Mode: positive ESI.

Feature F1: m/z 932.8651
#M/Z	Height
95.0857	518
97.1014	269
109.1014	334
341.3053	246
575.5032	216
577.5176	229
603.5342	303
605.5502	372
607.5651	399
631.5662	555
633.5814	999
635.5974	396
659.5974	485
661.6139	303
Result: Level 3: TG 56:2 | C59H110O6 | [M+NH4]+. Retention 4342 s.
Assigned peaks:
  661.6139 C43H81O4+
  659.5974 C43H79O4+
  635.5974 C41H79O4+
  633.5814 C41H77O4+
  631.5662 C41H75O4+
  607.5651 C39H75O4+
  605.5502 C39H73O4+
  603.5342 C39H71O4+
  577.5176 C37H69O4+
  575.5032 C37H67O4+
  341.3053 C21H41O3+
  109.1014 C8H13+
  97.1014 C7H13+
  95.0857 C7H11+

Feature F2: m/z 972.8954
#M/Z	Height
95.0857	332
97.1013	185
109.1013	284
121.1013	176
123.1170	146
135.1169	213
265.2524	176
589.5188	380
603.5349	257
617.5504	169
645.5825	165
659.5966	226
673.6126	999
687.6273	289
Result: Lipid: TG 59:3 (C62H114O6, [M+NH4]+). Only the total of carbons and double bonds is known. Retention 4346 s.
Assigned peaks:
  687.6273 C45H83O4+
  673.6126 C44H81O4+
  659.5966 C43H79O4+
  645.5825 C42H77O4+
  617.5504 C40H73O4+
  603.5349 C39H71O4+
  589.5188 C38H69O4+
  265.2524 C18H33O+
  135.1169 C10H15+
  123.1170 C9H15+
  121.1013 C9H13+
  109.1013 C8H13+
  97.1013 C7H13+
  95.0857 C7H11+

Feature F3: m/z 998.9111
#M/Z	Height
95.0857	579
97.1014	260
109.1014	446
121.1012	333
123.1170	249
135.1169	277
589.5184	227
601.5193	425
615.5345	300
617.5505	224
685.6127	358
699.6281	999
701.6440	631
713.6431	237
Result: [M+NH4]+ of TG 61:4, C64H116O6 (rule-based lipid annotation). Only the total of carbons and double bonds is known. Retention 4348 s.
Assigned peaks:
  713.6431 C47H85O4+
  701.6440 C46H85O4+
  699.6281 C46H83O4+
  685.6127 C45H81O4+
  617.5505 C40H73O4+
  615.5345 C40H71O4+
  601.5193 C39H69O4+
  589.5184 C38H69O4+
  135.1169 C10H15+
  123.1170 C9H15+
  121.1012 C9H13+
  109.1014 C8H13+
  97.1014 C7H13+
  95.0857 C7H11+

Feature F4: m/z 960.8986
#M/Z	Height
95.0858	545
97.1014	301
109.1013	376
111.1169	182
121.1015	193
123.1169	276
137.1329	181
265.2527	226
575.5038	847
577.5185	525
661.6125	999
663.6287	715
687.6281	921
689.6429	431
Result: Lipid: TG 58:2 (C61H114O6, [M+NH4]+). Sum composition; the individual chains are not resolved. Retention 4381 s.
Assigned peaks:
  689.6429 C45H85O4+
  687.6281 C45H83O4+
  663.6287 C43H83O4+
  661.6125 C43H81O4+
  577.5185 C37H69O4+
  575.5038 C37H67O4+
  265.2527 C18H33O+
  137.1329 C10H17+
  123.1169 C9H15+
  121.1015 C9H13+
  111.1169 C8H15+
  109.1013 C8H13+
  97.1014 C7H13+
  95.0858 C7H11+

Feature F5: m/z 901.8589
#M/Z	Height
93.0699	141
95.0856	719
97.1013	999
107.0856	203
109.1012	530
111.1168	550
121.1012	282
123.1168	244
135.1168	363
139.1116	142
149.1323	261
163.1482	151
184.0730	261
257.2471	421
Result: Ion formula probably C59H113O5+. Retention 4383 s.
Assigned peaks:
  257.2471 C16H33O2+
  184.0730 C9H12O4+•
  163.1482 C12H19+
  149.1323 C11H17+
  139.1116 C9H15O+
  135.1168 C10H15+
  123.1168 C9H15+
  121.1012 C9H13+
  111.1168 C8H15+
  109.1012 C8H13+
  107.0856 C8H11+
  97.1013 C7H13+
  95.0856 C7H11+
  93.0699 C7H9+

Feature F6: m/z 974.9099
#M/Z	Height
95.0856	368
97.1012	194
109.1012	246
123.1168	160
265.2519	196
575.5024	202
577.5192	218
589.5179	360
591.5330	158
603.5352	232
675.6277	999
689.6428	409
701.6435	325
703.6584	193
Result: Lipid: TG 59:2 (C62H116O6, [M+NH4]+). Only the total of carbons and double bonds is known. Retention 4387 s.
Assigned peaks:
  703.6584 C46H87O4+
  701.6435 C46H85O4+
  689.6428 C45H85O4+
  675.6277 C44H83O4+
  603.5352 C39H71O4+
  591.5330 C38H71O4+
  589.5179 C38H69O4+
  577.5192 C37H69O4+
  575.5024 C37H67O4+
  265.2519 C18H33O+
  123.1168 C9H15+
  109.1012 C8H13+
  97.1012 C7H13+
  95.0856 C7H11+

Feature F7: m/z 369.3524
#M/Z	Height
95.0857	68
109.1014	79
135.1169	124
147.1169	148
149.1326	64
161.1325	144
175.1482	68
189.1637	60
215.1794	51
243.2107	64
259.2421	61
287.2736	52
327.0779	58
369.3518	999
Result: Ion formula C27H45+; adduct and structure open. Class: Steroids and steroid derivatives. Confidence 1.00. Retention 4399 s.
Assigned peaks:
  369.3518 precursor
  287.2736 C21H35+ loss of C6H10
  259.2421 C19H31+ loss of C8H14
  243.2107 C18H27+ loss of C9H18
  215.1794 C16H23+ loss of C11H22
  189.1637 C14H21+ loss of C13H24
  175.1482 C13H19+ loss of C14H26
  161.1325 C12H17+
  149.1326 C11H17+
  147.1169 C11H15+
  135.1169 C10H15+
  109.1014 C8H13+
  95.0857 C7H11+

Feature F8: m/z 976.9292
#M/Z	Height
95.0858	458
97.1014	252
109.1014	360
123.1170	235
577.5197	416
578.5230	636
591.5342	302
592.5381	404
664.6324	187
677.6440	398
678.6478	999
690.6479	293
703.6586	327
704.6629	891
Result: [M+NH4]+ of TG 59:1, C62H118O6 (rule-based lipid annotation). Sum composition; the individual chains are not resolved. Retention 4411 s.
Assigned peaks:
  703.6586 C46H87O4+
  677.6440 C44H85O4+
  591.5342 C38H71O4+
  577.5197 C37H69O4+
  123.1170 C9H15+
  109.1014 C8H13+
  97.1014 C7H13+
  95.0858 C7H11+

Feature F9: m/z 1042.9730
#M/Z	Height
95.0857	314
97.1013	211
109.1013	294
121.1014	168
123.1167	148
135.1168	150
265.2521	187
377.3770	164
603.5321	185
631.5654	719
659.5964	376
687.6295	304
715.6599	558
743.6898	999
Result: Ion formula probably C67H128NO6+. Retention 4420 s.
Assigned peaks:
  743.6898 C49H91O4+
  715.6599 C47H87O4+
  687.6295 C45H83O4+
  659.5964 C43H79O4+
  631.5654 C41H75O4+
  603.5321 C39H71O4+
  377.3770 C26H49O+
  265.2521 C18H33O+
  135.1168 C10H15+
  123.1167 C9H15+
  121.1014 C9H13+
  109.1013 C8H13+
  97.1013 C7H13+
  95.0857 C7H11+

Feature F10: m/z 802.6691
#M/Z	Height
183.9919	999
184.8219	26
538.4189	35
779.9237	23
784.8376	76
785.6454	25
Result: Unassigned. Retention 4502 s.

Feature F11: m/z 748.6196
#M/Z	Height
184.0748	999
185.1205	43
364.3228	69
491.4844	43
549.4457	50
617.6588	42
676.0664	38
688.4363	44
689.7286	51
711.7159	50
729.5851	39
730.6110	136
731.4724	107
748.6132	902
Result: [M+H]+ of PC O-34:0, C42H86NO7P (rule-based lipid annotation). Sum composition; the individual chains are not resolved. Retention 4736 s.
Assigned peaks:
  730.6110 C42H85NO6P+ loss of H2O
  491.4844 C33H63O2+
  364.3228 C23H42NO2+

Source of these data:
Organism: Homo sapiens
Acquired on: LTQ Orbitrap Velos
Strain: Calu-3
Extract: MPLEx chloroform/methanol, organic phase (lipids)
Material: cultured lung cells, lipid extract
Treatment: pandemic H1N1 influenza virus (Cal04)
Method: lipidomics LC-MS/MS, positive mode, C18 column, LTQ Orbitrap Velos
Time: 12 h
Title: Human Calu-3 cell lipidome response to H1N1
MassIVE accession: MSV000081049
